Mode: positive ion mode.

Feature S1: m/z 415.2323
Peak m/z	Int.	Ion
79.0543	104	C6H7+
81.0700	85	C6H9+
83.0493	30
83.0856	300	C6H11+
93.0698	54	C7H9+
97.1011	957	C7H13+
107.0854	246	C8H11+
111.0803	35
117.0695	18
125.0960	999
135.0803	92
143.1065	41	C8H15O2+
153.0909	73	C9H13O2+
171.1014	165	C9H15O3+
189.1119	567	C9H17O4+
227.1276	319	C12H19O4+
397.2220	110	C21H33O7+
415.2322	484	C21H35O8+ (precursor)
What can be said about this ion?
Composition C21H35O8+; not identified further. Estimated probability 0.94. Elutes at 4.4 min.

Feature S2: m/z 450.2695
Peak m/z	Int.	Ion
79.0543	25
81.0699	24
83.0855	84	C6H11+
93.0698	28
97.1011	340	C7H13+
107.0855	95	C8H11+
109.1009	21
111.0801	15
125.0960	568
135.0804	57
143.1067	35
153.0910	63	C9H13O2+
171.1015	178	C9H15O3+
189.1120	463	C9H17O4+
227.1277	999	C12H19O4+
245.1382	400	C12H21O5+
397.2217	221	C21H33O7+
415.2323	551	C21H35O8+
Which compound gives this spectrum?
Ion formula probably C21H40NO9+. Elutes at 4.4 min.

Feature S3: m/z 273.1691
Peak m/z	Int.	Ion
79.0543	169	C6H7+
81.0699	156	C6H9+
93.0698	248	C7H9+
95.0856	137	C7H11+
97.1011	214	C7H13+
107.0854	212	C8H11+
111.1168	135	C8H15+
119.0855	139	C9H11+
121.1011	850
125.0960	220
135.1167	279	C10H15+
139.1116	459	C9H15O+
145.1011	263	C11H13+
149.0960	137	C10H13O+
163.1116	473	C11H15O+
191.1063	136	C12H15O2+
227.1273	279	C12H19O4+
245.1382	999	C12H21O5+
What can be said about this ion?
C14H25O5+; most likely C14H24O5 as [M+H]+. No structure assigned. Estimated probability 0.96. Elutes at 4.4 min.

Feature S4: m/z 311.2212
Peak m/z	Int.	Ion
79.0544	233	C6H7+
81.0700	433	C6H9+
83.0856	324	C6H11+
93.0697	321	C7H9+
95.0491	380	C6H7O+
95.0854	311	C7H11+
97.1011	282	C7H13+
107.0854	432	C8H11+
109.1011	230	C8H13+
119.0853	251	C9H11+
121.1011	292
123.0804	215
125.0959	520
149.0959	284	C10H13O+
163.1116	583	C11H15O+
275.2003	360	C18H27O2+
293.2102	999	C18H29O3+
311.2210	287	C18H31O4+ (precursor)
What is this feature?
Composition C18H31O4+; not identified further. Estimated probability 1.00. Elutes at 4.4 min.

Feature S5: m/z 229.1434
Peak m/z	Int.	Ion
79.0543	10
81.0700	75	C6H9+
83.0855	51	C6H11+
85.0648	27
91.0541	47	C7H7+
93.0698	31
95.0854	59	C7H11+
107.0854	13
109.1011	999	C8H13+
111.0803	44	C7H11O+
119.0854	79	C9H11+
137.0959	56	C9H13O+
155.1064	99	C9H15O2+
173.1171	234	C9H17O3+
212.0650	19
229.1431	367	C12H21O4+ (precursor)
Which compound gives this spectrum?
Composition C12H21O4+; not identified further. Estimated probability 1.00. Elutes at 4.4 min.

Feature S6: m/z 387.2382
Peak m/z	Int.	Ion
79.0544	173	C6H7+
81.0699	150	C6H9+
83.0493	61	C5H7O+
83.0856	262	C6H11+
93.0698	95	C7H9+
95.0855	86	C7H11+
97.1011	856	C7H13+
107.0855	272	C8H11+
109.1012	63	C8H13+
121.1011	49
125.0960	999
135.0804	109
143.1064	102	C8H15O2+
153.0909	207	C9H13O2+
171.1016	181	C9H15O3+
189.1119	876	C9H17O4+
277.1813	53
387.2395	190	C20H35O7+ (precursor)
Best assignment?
Composition C20H35O7+; not identified further. Estimated probability 1.00. Elutes at 4.4 min.

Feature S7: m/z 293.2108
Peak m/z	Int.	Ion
79.0543	85	C6H7+
81.0700	136	C6H9+
93.0697	112	C7H9+
95.0491	340	C6H7O+
95.0854	145	C7H11+
105.0698	92	C8H9+
107.0854	130	C8H11+
119.0855	93	C9H11+
121.1011	86
123.0804	86
145.1011	86	C11H13+
149.0962	140	C10H13O+
151.1116	177	C10H15O+
163.1117	155	C11H15O+
165.1272	90	C11H17O+
223.1328	78	C13H19O3+
275.1993	147	C18H27O2+
293.2100	999	C18H29O3+ (precursor)
What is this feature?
Composition C18H29O3+; not identified further. Estimated probability 1.00. Elutes at 4.4 min.

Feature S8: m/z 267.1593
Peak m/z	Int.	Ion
81.0700	441	C6H9+
85.0648	358	C5H9O+
93.0698	442	C7H9+
95.0855	999	C7H11+
99.0438	471	C5H7O2+
107.0854	378	C8H11+
109.0648	362	C7H9O+
109.1011	509	C8H13+
119.0852	301	C9H11+
121.1010	274
123.0802	425
149.0961	295	C10H13O+
191.1066	347	C12H15O2+
209.1167	275	C12H17O3+
231.1377	498	C15H19O2+
249.1488	406	C15H21O3+
249.1842	364
267.1588	410	C15H23O4+ (precursor)
Annotation?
Ion formula probably C15H23O4+. Estimated probability 0.80. Elutes at 4.5 min.

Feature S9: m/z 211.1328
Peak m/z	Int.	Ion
81.0336	517	C5H5O+
81.0700	452	C6H9+
83.0492	453	C5H7O+
83.0857	351	C6H11+
93.0697	357	C7H9+
95.0490	361	C6H7O+
95.0854	410	C7H11+
99.0439	616	C5H7O2+
105.0699	573	C8H9+
107.0855	913	C8H11+
109.0647	413	C7H9O+
111.0440	691	C6H7O2+
119.0854	432	C9H11+
133.1010	529
147.1167	353	C11H15+
153.0909	999	C9H13O2+
193.1222	649	C12H17O2+
211.1321	835	C12H19O3+ (precursor)
What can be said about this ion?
C12H19O3+; most likely C12H18O3 as [M+H]+. No structure assigned. Estimated probability 0.79. Elutes at 4.5 min.

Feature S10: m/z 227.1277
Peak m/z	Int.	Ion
79.0543	171	C6H7+
81.0700	135	C6H9+
83.0491	118	C5H7O+
83.0855	111	C6H11+
93.0698	203	C7H9+
97.1011	437	C7H13+
107.0854	366	C8H11+
109.1012	214	C8H13+
111.0438	120	C6H7O2+
121.1012	165
125.0959	611
135.0803	108
135.1164	188	C10H15+
153.1271	298	C10H17O+
163.1116	141	C11H15O+
181.1224	163	C11H17O2+
189.1118	253	C9H17O4+
227.1271	999	C12H19O4+ (precursor)
Annotation?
Composition C12H19O4+; not identified further. Estimated probability 1.00. Elutes at 4.5 min.

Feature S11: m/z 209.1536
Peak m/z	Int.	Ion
81.0701	107	C6H9+
83.0492	142	C5H7O+
93.0698	154	C7H9+
95.0491	999	C6H7O+
95.0854	112	C7H11+
97.0647	89	C6H9O+
99.0440	196	C5H7O2+
107.0855	130	C8H11+
111.0440	141	C6H7O2+
121.0646	129	C8H9O+
135.1167	91	C10H15+
145.1012	87	C11H13+
149.0597	149
151.1117	770	C10H15O+
153.1272	128	C10H17O+
163.1116	131	C11H15O+
191.1064	123
209.1530	139	C13H21O2+ (precursor)
What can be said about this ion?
Composition C13H21O2+; not identified further. Estimated probability 1.00. Elutes at 4.5 min.

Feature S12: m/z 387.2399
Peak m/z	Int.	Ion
79.0544	272	C6H7+
81.0700	177	C6H9+
83.0856	449	C6H11+
87.0439	199	C4H7O2+
93.0699	189	C7H9+
97.0648	191	C6H9O+
97.1011	765	C7H13+
107.0854	394	C8H11+
111.0804	211	C7H11O+
125.0595	171	C7H9O2+
125.0960	999
135.0801	172
143.0702	397	C7H11O3+
153.0909	172	C9H13O2+
171.1021	175	C9H15O3+
189.1116	318	C9H17O4+
217.1434	199	C11H21O4+
284.2580	310
Annotation?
C20H35O7+; most likely C20H34O7 as [M+H]+. No structure assigned. Estimated probability 0.92. Elutes at 4.5 min.
Possible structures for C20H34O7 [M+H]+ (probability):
  CCOC(=O)CCCCCCCC(=O)OC(=O)CCCCCCCC(=O)O (in silico) 14%
  other 86%

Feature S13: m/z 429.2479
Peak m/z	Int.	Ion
79.0544	180	C6H7+
81.0699	374	C6H9+
83.0856	240	C6H11+
93.0697	290	C7H9+
95.0854	181	C7H11+
97.0647	531	C6H9O+
97.1011	999	C7H13+
107.0855	325	C8H11+
121.1010	629
125.0959	892
139.1116	623	C9H15O+
189.1119	512	C9H17O4+
203.1274	455	C10H19O4+
227.1276	229	C12H19O4+
241.1428	246	C13H21O4+
273.1693	138	C14H25O5+
411.2384	190	C22H35O7+
429.2479	716	C22H37O8+ (precursor)
What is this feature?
Composition C22H37O8+; not identified further. Estimated probability 0.98. Elutes at 4.5 min.

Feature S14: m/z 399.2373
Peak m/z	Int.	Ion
81.0700	499	C6H9+
83.0856	814	C6H11+
93.0698	224	C7H9+
95.0854	287	C7H11+
97.1011	378	C7H13+
107.0855	227	C8H11+
109.1011	564	C8H13+
111.0804	404	C7H11O+
123.1167	514	C9H15+
125.0959	475
133.1008	217
157.0855	152	C8H13O3+
175.0966	237	C8H15O4+
187.1329	195	C10H19O3+
189.1118	251	C9H17O4+
213.1114	196	C11H17O4+
227.1273	161	C12H19O4+
399.2362	999	C21H35O7+ (precursor)
Which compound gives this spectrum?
Composition C21H35O7+; not identified further. Another ion of the same compound would help confirm this. Estimated probability 0.92. Elutes at 4.5 min.

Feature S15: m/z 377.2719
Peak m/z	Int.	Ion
81.0699	431	C6H9+
85.0647	466	C5H9O+
93.0698	497	C7H9+
95.0854	573	C7H11+
105.0697	424	C8H9+
107.0854	881	C8H11+
109.1011	435	C8H13+
123.0802	616
125.0960	999
127.1115	758	C8H15O+
133.1011	586
135.0803	474
147.1166	509	C11H15+
149.0960	622	C10H13O+
155.1065	596	C9H15O2+
165.1272	463	C11H17O+
189.1272	619	C13H17O+
238.2166	592
Which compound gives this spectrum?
Level 4: C20H41O4S+. Elutes at 4.5 min.

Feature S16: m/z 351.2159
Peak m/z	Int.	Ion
81.0700	255	C6H9+
93.0698	292	C7H9+
95.0854	355	C7H11+
99.0440	332	C5H7O2+
107.0855	356	C8H11+
109.0647	219	C7H9O+
109.1010	219	C8H13+
111.0802	176	C7H11O+
119.0856	247	C9H11+
121.1011	201
123.0801	220
125.0962	212
133.1010	225
135.0804	201
149.0960	186	C10H13O+
315.1952	206	C20H27O3+
333.2055	264	C20H29O4+
351.2144	999	C20H31O5+ (precursor)
Identity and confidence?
C20H31O5+; most likely C20H30O5 as [M+H]+. No structure assigned. Estimated probability 0.78. Elutes at 4.5 min.

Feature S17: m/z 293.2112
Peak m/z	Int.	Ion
81.0700	201	C6H9+
93.0698	218	C7H9+
95.0854	260	C7H11+
99.0803	163	C6H11O+
105.0698	180	C8H9+
107.0854	299	C8H11+
109.1011	183	C8H13+
119.0855	191	C9H11+
121.1010	194
131.0854	165	C10H11+
133.1010	247
145.1010	162	C11H13+
147.1165	241	C11H15+
149.0960	488	C10H13O+
151.1116	224	C10H15O+
257.1896	164	C18H25O+
275.2000	999	C18H27O2+
293.2108	660	C18H29O3+ (precursor)
What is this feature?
Composition C18H29O3+; not identified further. Class: Fatty Acyls. Estimated probability 1.00. Elutes at 4.5 min.

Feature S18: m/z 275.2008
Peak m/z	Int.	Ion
81.0700	107	C6H9+
91.0542	144	C7H7+
93.0699	121	C7H9+
95.0854	115	C7H11+
105.0698	213	C8H9+
107.0855	125	C8H11+
119.0854	197	C9H11+
121.1011	89
131.0854	118	C10H11+
133.1010	217
145.1011	125	C11H13+
147.1166	315	C11H15+
149.0960	105	C10H13O+
159.1166	109	C12H15+
161.0960	98	C11H13O+
179.1063	216	C11H15O2+
257.1893	130	C18H25O+
275.2001	999	C18H27O2+ (precursor)
Which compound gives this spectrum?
Composition C18H27O2+; not identified further. Class: Fatty Acyls. Estimated probability 1.00. Elutes at 4.5 min.

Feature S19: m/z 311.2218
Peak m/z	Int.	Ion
81.0699	450	C6H9+
83.0855	314	C6H11+
93.0698	397	C7H9+
95.0854	756	C7H11+
97.0647	261	C6H9O+
107.0854	410	C8H11+
109.1009	333	C8H13+
111.0804	270	C7H11O+
119.0853	341	C9H11+
121.1009	315
123.0803	999
125.0960	291
133.1011	350
137.0958	263	C9H13O+
151.1117	444	C10H15O+
183.1015	588	C10H15O3+
275.2005	301	C18H27O2+
293.2109	383	C18H29O3+
Identity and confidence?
Composition C18H31O4+; not identified further. Estimated probability 1.00. Elutes at 4.6 min.

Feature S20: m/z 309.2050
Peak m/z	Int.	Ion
81.0700	419	C6H9+
93.0699	528	C7H9+
95.0853	575	C7H11+
107.0855	471	C8H11+
109.0646	330	C7H9O+
109.1010	318	C8H13+
111.0806	287	C7H11O+
119.0856	404	C9H11+
121.1010	379
123.0803	629
133.1013	415
135.0801	338
137.0959	302	C9H13O+
165.0910	357	C10H13O2+
193.1219	442
273.1848	438	C18H25O2+
291.1952	999	C18H27O3+
309.2042	981	C18H29O4+ (precursor)
Which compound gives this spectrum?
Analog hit: FA 18:2;O3 | [M+H-2H2O]+ | delta +15.9949 | +O. Ion formula C18H29O4+. The link is tentative. Elutes at 4.6 min.

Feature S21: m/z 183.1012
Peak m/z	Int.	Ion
81.0699	238	C6H9+
93.0698	340	C7H9+
95.0491	325	C6H7O+
95.0855	481	C7H11+
97.0647	467	C6H9O+
99.0439	779	C5H7O2+
109.1011	222	C8H13+
119.0853	338	C9H11+
123.0439	236	C7H7O2+
123.0803	945
125.0596	999	C7H9O2+
127.0752	137	C7H11O2+
137.0960	679	C9H13O+
141.0907	127	C8H13O2+
147.0801	299	C10H11O+
155.1064	282	C9H15O2+
165.0908	970	C10H13O2+
183.1016	689	C10H15O3+ (precursor)
What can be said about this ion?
Composition C10H15O3+; not identified further. Estimated probability 1.00. Elutes at 4.6 min.

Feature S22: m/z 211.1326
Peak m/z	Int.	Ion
81.0699	427	C6H9+
85.0648	777	C5H9O+
93.0696	280	C7H9+
95.0852	437	C7H11+
99.0440	999	C5H7O2+
101.0597	270	C5H9O2+
105.0696	373	C8H9+
107.0853	358	C8H11+
109.0647	360	C7H9O+
109.1009	258	C8H13+
113.0596	464	C6H9O2+
119.0856	525	C9H11+
133.1011	897
147.1165	379	C11H15+
153.0906	574	C9H13O2+
175.1117	418	C12H15O+
193.1223	467	C12H17O2+
211.1302	266
Which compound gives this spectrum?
Composition C12H19O3+; not identified further. Estimated probability 1.00. Elutes at 4.6 min.

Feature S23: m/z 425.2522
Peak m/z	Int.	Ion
79.0542	205	C6H7+
81.0699	286	C6H9+
83.0856	371	C6H11+
93.0697	259	C7H9+
95.0854	185	C7H11+
97.1010	159	C7H13+
107.0854	274	C8H11+
109.1009	144	C8H13+
111.0805	228	C7H11O+
121.1009	205
123.0799	133
125.0958	316
135.1165	370	C10H15+
145.1012	140	C11H13+
163.1117	447	C11H15O+
175.0965	151
227.1277	582	C12H19O4+
425.2570	999	C23H37O7+ (precursor)
What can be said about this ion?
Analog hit: FA 18:3;O2 | [M+H-H2O]+ | delta +132.0423 | +C5H8O4. Ion formula C23H37O7+. The formula is firmer than the structure. Elutes at 4.6 min.

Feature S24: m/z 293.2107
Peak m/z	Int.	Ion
81.0699	219	C6H9+
93.0698	272	C7H9+
95.0854	335	C7H11+
105.0699	200	C8H9+
107.0854	368	C8H11+
109.1011	215	C8H13+
119.0853	240	C9H11+
121.1011	218
123.0803	161
125.0959	163
133.1009	230
145.1010	196	C11H13+
147.1165	209	C11H15+
149.0959	573	C10H13O+
151.1115	188	C10H15O+
159.1166	160	C12H15+
275.2000	999	C18H27O2+
293.2107	695	C18H29O3+ (precursor)
Which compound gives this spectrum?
Composition C18H29O3+; not identified further. Class: Fatty Acyls. Estimated probability 1.00. Elutes at 4.6 min.

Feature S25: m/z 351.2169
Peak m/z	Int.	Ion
81.0698	336	C6H9+
93.0698	406	C7H9+
95.0855	384	C7H11+
99.0440	318	C5H7O2+
107.0853	425	C8H11+
109.0645	346	C7H9O+
109.1013	316	C8H13+
119.0853	399	C9H11+
121.1011	317
123.0802	324
133.1013	330
135.0806	255
149.0961	281	C10H13O+
151.1114	277	C10H15O+
167.0700	423	C9H11O3+
205.1221	233	C13H17O2+
333.2059	459	C20H29O4+
351.2150	999	C20H31O5+ (precursor)
Which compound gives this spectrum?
Ion formula probably C20H31O5+. Estimated probability 0.75. Elutes at 4.6 min.

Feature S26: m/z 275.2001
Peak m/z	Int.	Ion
81.0699	128	C6H9+
91.0541	99	C7H7+
93.0698	155	C7H9+
95.0855	131	C7H11+
105.0698	183	C8H9+
107.0854	161	C8H11+
109.1010	146	C8H13+
119.0852	182	C9H11+
121.1009	108
131.0854	121	C10H11+
133.1011	186
135.0802	87
145.1010	118	C11H13+
147.1167	276	C11H15+
149.0956	118	C10H13O+
159.1166	140	C12H15+
257.1900	152	C18H25O+
275.2001	999	C18H27O2+ (precursor)
Annotation?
Composition C18H27O2+; not identified further. Class: Fatty Acyls. Estimated probability 1.00. Elutes at 4.6 min.

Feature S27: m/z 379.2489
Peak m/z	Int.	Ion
81.0698	62	C6H9+
93.0698	99	C7H9+
95.0854	83	C7H11+
97.0647	102	C6H9O+
99.0803	67	C6H11O+
107.0854	92	C8H11+
121.1010	95
123.0802	95
125.0596	207	C7H9O2+
127.1115	62	C8H15O+
135.1167	60	C10H15+
149.0958	116	C10H13O+
163.1113	117	C11H15O+
183.1378	200	C11H19O2+
191.1065	126	C12H15O2+
209.1169	999	C12H17O3+
361.2356	74	C22H33O4+
379.2483	117	C22H35O5+ (precursor)
What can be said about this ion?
Composition C22H35O5+; not identified further. Estimated probability 1.00. Elutes at 4.7 min.

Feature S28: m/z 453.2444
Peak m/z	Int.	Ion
79.0544	125	C6H7+
81.0700	128	C6H9+
83.0856	158	C6H11+
93.0698	214	C7H9+
95.0855	212	C7H11+
97.1011	375	C7H13+
107.0854	278	C8H11+
119.0856	116	C9H11+
121.1011	143
125.0960	381
135.1167	449	C10H15+
145.1010	249	C11H13+
163.1116	684	C11H15O+
189.1119	156	C9H17O4+
209.1150	209	C10H18NaO3+
227.1276	906	C12H19O4+
435.3254	130
453.2462	999	C22H38NaO8+ (precursor)
What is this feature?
Composition C22H38NaO8+; not identified further. Another ion of the same compound would help confirm this. Estimated probability 0.95. Elutes at 4.7 min.

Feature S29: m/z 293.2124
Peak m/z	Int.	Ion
81.0700	335	C6H9+
93.0698	309	C7H9+
95.0491	232	C6H7O+
95.0855	387	C7H11+
105.0698	227	C8H9+
107.0854	416	C8H11+
109.1011	338	C8H13+
119.0855	309	C9H11+
121.1011	244
123.0806	246
131.0854	210	C10H11+
133.1012	247
145.1010	229	C11H13+
147.1166	240	C11H15+
149.0962	490	C10H13O+
151.1118	244	C10H15O+
275.1998	791	C18H27O2+
293.2108	999	C18H29O3+ (precursor)
Identity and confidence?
Composition C18H29O3+; not identified further. Class: Fatty Acyls. Estimated probability 1.00. Elutes at 4.8 min.

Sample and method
Species named by the depositors: Homo sapiens
Acquired on: Q Exactive
Setting: house
Extract: ethanol
Material: surface swab
Study: Homechem LCMS data
